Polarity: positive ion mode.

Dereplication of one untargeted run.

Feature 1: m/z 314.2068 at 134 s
70.0655	96	C4H8N+
72.0811	4	C4H10N+
86.0966	24	C5H12N+
98.0602	3	C5H8NO+
114.0670	3
149.0597	5
183.1489	15	C10H19N2O+ (loss of C5H9NO3)
201.1235	100	C9H17N2O3+ (loss of C6H11NO)
211.1435	11	C11H19N2O2+ (loss of C4H9NO2)
314.2065	8	C15H28N3O4+ (precursor)
Annotation: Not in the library, but it fragments like diprotin A (CCC(C)C(N)C(=O)N1CCCC1C(=O)NC(C(=O)O)C(C)CC) offset by -28.0313 = -C2H4. Likely C15H27N3O4, observed as [M+H]+.

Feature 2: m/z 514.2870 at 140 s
70.0655	88	C4H8N+
72.0811	10	C4H10N+
74.0605	2
84.0809	4
86.0966	65	C5H12N+
101.0713	2
102.0546	2
129.1020	4
152.0569	3
157.0974	31	C7H13N2O2+
183.1494	3
185.0923	29	C8H13N2O3+
187.1086	3
199.1084	4
211.1437	3
217.1185	100	C9H17N2O4+
298.1759	10	C14H24N3O4+
330.2012	4
514.2885	3	C23H40N5O8+ (precursor)
Annotation: C23H40N5O8+; most likely C23H39N5O8 as [M+H]+. No structure assigned. Likely class: Polypeptides.

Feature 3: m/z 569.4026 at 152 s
70.0655	60	C4H8N+
72.0812	13	C4H10N+
84.0807	25	C5H10N+
86.0965	70	C5H12N+
101.1076	4
110.0712	6	C5H8N3+
120.0805	5	C8H10N+
129.1023	30	C6H13N2O+
130.0857	9	C6H12NO2+
136.0769	3
147.1128	28	C6H15N2O2+
185.1649	50	C10H21N2O+
213.1598	49	C11H21N2O2+
226.1548	22	C11H20N3O2+
229.1549	6	C11H21N2O3+
244.1656	100	C11H22N3O3+
245.1673	4
357.2502	5	C17H33N4O4+
389.6669	3
569.3998	26	C28H53N6O6+ (precursor)
Annotation: C28H53N6O6+; most likely C28H52N6O6 as [M+H]+. No structure assigned. Likely class: Polypeptides.

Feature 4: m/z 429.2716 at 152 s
70.0654	77	C4H8N+
72.0811	4	C4H10N+
86.0966	6	C5H12N+
101.0712	3
128.1070	2
129.1021	2
173.1285	21	C8H17N2O2+
183.1493	4
201.1235	12	C9H17N2O3+
229.1548	100	C11H21N2O3+
230.1583	7
Annotation: C20H37N4O6+; most likely C20H36N4O6 as [M+H]+. No structure assigned.
Chance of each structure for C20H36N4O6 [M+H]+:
- CCC(C)C(NC(=O)C1CCCN1C(=O)C(NC(=O)C(N)C(C)O)C(C)C)C(=O)O (in silico) 9%
- CC(C)CC(NC(=O)C1CCCN1C(=O)C(NC(=O)C(N)C(C)O)C(C)C)C(=O)O (in silico) 3%
- something else 88%

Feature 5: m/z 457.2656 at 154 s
60.0450	3
70.0655	100	C4H8N+
72.0811	14	C4H10N+
84.0445	4
84.0806	3
86.0965	43	C5H12N+
87.0554	2
110.0708	2
120.0807	3
129.0661	3
129.1018	2
136.0762	7	C8H10NO+
173.1290	2
183.1494	37	C10H19N2O+
187.1081	3
189.0282	2
201.1233	2
211.1441	29	C11H19N2O2+
215.1393	44	C10H19N2O3+
229.1548	17	C11H21N2O3+
344.1833	15
457.2667	8	C21H37N4O7+ (precursor)
Annotation: C21H37N4O7+; most likely C21H36N4O7 as [M+H]+. No structure assigned. Likely class: Polypeptides.
Chance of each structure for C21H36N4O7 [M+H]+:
- CC(C)CC(NC(=O)C1CCCN1)C(=O)NC(CCC(=O)O)C(=O)NC(C(=O)O)C(C)C (in silico) 9%
- CCC(C)C(NC(=O)C1CCCN1)C(=O)NC(CCC(=O)O)C(=O)NC(C(=O)O)C(C)C (in silico) 5%
- something else 86%

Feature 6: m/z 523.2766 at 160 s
70.0655	17	C4H8N+
72.0811	7	C4H10N+
84.0446	7	C4H6NO+
84.0808	3
86.0966	50	C5H12N+
102.0550	7	C4H8NO2+
118.0865	9	C5H12NO2+
120.0809	10	C8H10N+
129.1022	3
136.0758	100	C8H10NO+
137.0793	4
183.1131	28	C9H15N2O2+
211.1079	4	C10H15N2O3+
229.1184	50	C10H17N2O4+
247.1282	6	C10H19N2O5+
249.1599	46	C14H21N2O2+
265.1181	6	C13H17N2O4+
277.1545	18	C15H21N2O3+
293.1119	9
406.1975	6	C20H28N3O6+ (loss of C5H11NO2)
Annotation: C25H39N4O8+; most likely C25H38N4O8 as [M+H]+. No structure assigned.
Chance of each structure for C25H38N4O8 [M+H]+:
- CC(C)CC(NC(=O)C(N)Cc1ccc(O)cc1)C(=O)NC(CCC(=O)O)C(=O)NC(C(=O)O)C(C)C (in silico) 8%
- CCC(C)C(NC(=O)C(N)Cc1ccc(O)cc1)C(=O)NC(CCC(=O)O)C(=O)NC(C(=O)O)C(C)C (in silico) 5%
- something else 87%

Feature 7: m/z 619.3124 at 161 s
56.0501	7	C3H6N+
70.0655	99	C4H8N+
72.0811	23	C4H10N+
84.0447	7	C4H6NO+
84.0809	40	C5H10N+
86.0966	100	C5H12N+
98.0600	7	C5H8NO+
104.0533	11	C4H10NS+
120.0807	11	C8H10N+
129.1025	60	C6H13N2O+
130.0500	6	C5H8NO3+
130.0865	24	C6H12NO2+
132.1018	7	C6H14NO2+
136.0758	28	C8H10NO+
146.0634	32	C6H12NOS+
147.1130	33	C6H15N2O2+
157.0967	8	C7H13N2O2+
174.0582	64	C7H12NO2S+
187.0717	8	C7H11N2O4+
213.0874	9	C9H13N2O4+
289.0855	63
332.1273	9
360.1223	30	C14H22N3O6S+
465.0009	8
619.3118	24	C26H47N6O9S+ (precursor)
Annotation: C26H47N6O9S+; most likely C26H46N6O9S as [M+H]+. No structure assigned. Likely class: Polypeptides.
Chance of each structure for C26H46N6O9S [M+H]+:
- CCC(C)C(NC(=O)C(C)NC(=O)C(CC(=O)O)NC(=O)C(CCSC)NC(C)=O)C(=O)NC(CCCCN)C(=O)O (in silico) 15%
- something else 85%

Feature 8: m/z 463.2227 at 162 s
56.0500	10	C3H6N+
61.0111	3
69.0703	2
70.0655	7	C4H8N+
86.0965	70	C5H12N+
104.0529	100	C4H10NS+
120.0810	3
172.1160	4
217.1369	7	C10H21N2OS+
219.1339	7	C9H19N2O4+
229.1549	3
245.0954	24
330.1845	3
358.1815	2
Annotation: Ion formula C19H35N4O7S+; adduct and structure open.

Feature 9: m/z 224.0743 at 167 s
58.9955	5	C2H3S+ (loss of C9H11NO2)
76.0219	4	C2H6NS+ (loss of C9H8O2)
86.0061	8	C3H4NS+ (loss of C8H10O2)
86.9901	7	C3H3OS+ (loss of C8H11NO)
88.0393	17	C3H6NO2+ (loss of C8H8S)
93.0700	12	C7H9+ (loss of C4H5NO2S)
105.0700	9	C8H9+ (loss of C3H5NO2S)
113.9637	14	C3NO2S+ (loss of C8H14)
120.0808	100	C8H10N+ (loss of C3H4O2S)
131.0730	2
131.9744	6
132.0804	7	C9H10N+ (loss of C2H4O2S)
135.0269	7	C8H7S+ (loss of C3H7NO2)
137.0418	3
141.9588	8
144.0807	7	C10H10N+ (loss of CH4O2S)
155.9749	12
159.9693	11
177.9568	6
178.0686	36	C10H12NS+ (loss of CH2O2)
200.9725	6
224.0741	72	C11H14NO2S+ (precursor)
Annotation: C11H14NO2S+; most likely C11H13NO2S as [M+H]+. No structure assigned. Likely class: Carboxylic acids and derivatives.
Chance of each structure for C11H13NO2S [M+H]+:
- 2-(4-methylphenyl)-1,3-thiazolidine-4-carboxylic acid, Cc1ccc(C2NC(C(=O)O)CS2)cc1 40%
- 2-(2-methylphenyl)-1,3-thiazolidine-4-carboxylic acid, Cc1ccccc1C1NC(C(=O)O)CS1 5%
- 2-(3-methylphenyl)-1,3-thiazolidine-4-carboxylic acid, Cc1cccc(C2NC(C(=O)O)CS2)c1 5%
- something else 50%

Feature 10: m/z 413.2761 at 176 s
70.0655	100	C4H8N+
72.0812	3	C4H10N+
86.0965	25	C5H12N+
98.0602	4	C5H8NO+
126.0550	3	C6H8NO2+
132.1019	7	C6H14NO2+
141.1023	33	C7H13N2O+
157.1342	3	C8H17N2O+
169.0973	49	C8H13N2O2+
183.1493	32	C10H19N2O+
187.1077	3	C8H15N2O3+
203.1393	15	C9H19N2O3+
211.1442	29	C11H19N2O2+
282.1806	13	C14H24N3O3+ (loss of C6H13NO2)
300.1913	52	C14H26N3O4+ (loss of C6H11NO)
301.1943	4
413.2767	27	C20H37N4O5+ (precursor)
Annotation: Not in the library, but it fragments like diprotin A (CCC(C)C(N)C(=O)N1CCCC1C(=O)NC(C(=O)O)C(C)CC) offset by +71.0371 = +C3H5NO. That gives C20H36N4O5 ([M+H]+). The link is tentative.

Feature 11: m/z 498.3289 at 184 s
70.0654	67	C4H8N+
72.0812	18	C4H10N+
84.0445	5	C4H6NO+
86.0966	44	C5H12N+
110.0708	5	C5H8N3+
120.0808	8	C8H10N+
143.1182	20	C7H15N2O+
171.1129	23	C8H15N2O2+
215.1392	100	C10H19N2O3+
305.3335	4
328.2205	5	C11H30N5O6+ (loss of C13H14)
387.6574	4
466.1763	4
Annotation: C24H44N5O6+; most likely C24H43N5O6 as [M+H]+. No structure assigned.

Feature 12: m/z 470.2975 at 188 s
70.0655	82	C4H8N+
72.0811	3
86.0965	47	C5H12N+
104.0530	2
173.1287	3
183.1492	8	C10H19N2O+
187.1079	25	C8H15N2O3+
229.1547	100	C11H21N2O3+
230.1589	5
Annotation: Ion formula C22H40N5O6+; adduct and structure open. Likely class: Polypeptides.

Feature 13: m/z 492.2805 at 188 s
56.0497	3	C3H6N+
70.0655	21	C4H8N+
72.0811	23	C4H10N+
86.0965	36	C5H12N+
88.0396	5	C3H6NO2+
90.9766	4
98.0598	6	C5H8NO+
104.0530	17
110.0710	3	C5H8N3+
120.0809	47	C8H10N+
132.1025	5	C6H14NO2+
146.0635	16
159.0770	14	C6H11N2O3+
174.0588	26
217.0985	13
220.1346	3
247.2102	3
262.1187	49	C13H16N3O3+
282.1404	6	C8H20N5O6+
289.0846	16
290.0883	6
379.1953	14	C16H28N4NaO5+ (loss of C6H11NO)
438.9843	4
492.2801	100	C22H39N5NaO6+ (precursor)
Annotation: C22H39N5NaO6+; most likely C22H39N5O6 as [M+Na]+. No structure assigned. Likely class: Polypeptides. Another ion of the same compound would help confirm this.

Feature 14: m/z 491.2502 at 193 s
70.0655	76	C4H8N+
86.0966	6	C5H12N+
120.0809	11	C8H10N+
130.0652	3
175.0869	3
183.1498	5	C10H19N2O+
229.1548	100	C11H21N2O3+
230.1579	5
235.1079	14	C12H15N2O3+
263.1027	2
Annotation: Ion formula C24H35N4O7+; adduct and structure open.

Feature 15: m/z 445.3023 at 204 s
86.0966	100	C5H12N+
87.0551	4
89.0598	7
132.1022	2
173.1286	69	C8H17N2O2+
201.1233	45	C9H17N2O3+
245.1860	23	C12H25N2O3+
269.1851	2
314.2068	9	C15H28N3O4+ (loss of C6H13NO2)
Annotation: C21H41N4O6+; most likely C21H40N4O6 as [M+H]+. No structure assigned.

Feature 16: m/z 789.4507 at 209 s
70.0655	78	C4H8N+
72.0812	20	C4H10N+
84.0811	3
86.0966	67	C5H12N+
120.0809	100	C8H10N+
121.0836	4
129.1025	3
139.0869	3
143.1185	26	C7H15N2O+
157.0971	18	C7H13N2O2+
167.0816	63	C8H11N2O2+
171.1132	29	C8H15N2O2+
173.1284	12	C8H17N2O2+
175.1077	6	C7H15N2O3+
185.0921	57	C8H13N2O3+
185.1651	9	C10H21N2O+
201.1235	5	C9H17N2O3+
217.1339	6	C13H17N2O+
245.1280	5	C14H17N2O2+
252.1707	5	C13H22N3O2+
270.1832	7
273.1584	3
280.1657	34	C14H22N3O3+
298.1759	33	C14H24N3O4+
314.1506	17	C17H20N3O3+
318.1801	10
327.3781	3
332.1604	4
369.2513	5
397.2444	9
450.2714	3
472.2771	25	C21H38N5O7+
475.0832	3
569.3436	3
597.3336	4
Annotation: C38H61N8O10+; most likely C38H60N8O10 as [M+H]+. No structure assigned.

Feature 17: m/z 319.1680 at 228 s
56.0499	6	C3H6N+
61.0111	5	C2H5S+
86.0965	100	C5H12N+
98.0600	14	C5H8NO+
104.0531	31	C4H10NS+
146.0633	29	C6H12NOS+ (loss of C8H15NO3)
146.1177	95	C7H16NO2+ (loss of C7H11NO2S)
152.9101	4
196.8771	4
Annotation: C14H27N2O4S+; most likely C14H26N2O4S as [M+H]+. No structure assigned.
Chance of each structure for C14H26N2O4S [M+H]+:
- COC(=O)C(CC(C)C)NC(=O)C(CCSC)NC(C)=O (in silico) 20%
- something else 80%

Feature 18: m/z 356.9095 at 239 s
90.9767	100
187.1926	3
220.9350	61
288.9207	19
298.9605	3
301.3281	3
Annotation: Unknown.

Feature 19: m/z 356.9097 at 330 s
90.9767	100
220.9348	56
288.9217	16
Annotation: Not annotated.

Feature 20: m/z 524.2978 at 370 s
69.0702	15	C5H9+
81.0699	5	C6H9+
83.0858	9	C6H11+
95.0857	8	C7H11+
97.1012	5	C7H13+
109.1013	6	C8H13+
208.9031	5
265.2527	5	C18H33O+
339.2892	100	C21H39O3+ (loss of C3H8NO6P)
340.2956	13
409.9274	4
440.3582	4
Annotation: Ion formula C24H47NO9P+; adduct and structure open. Likely class: Glycerophospholipids.
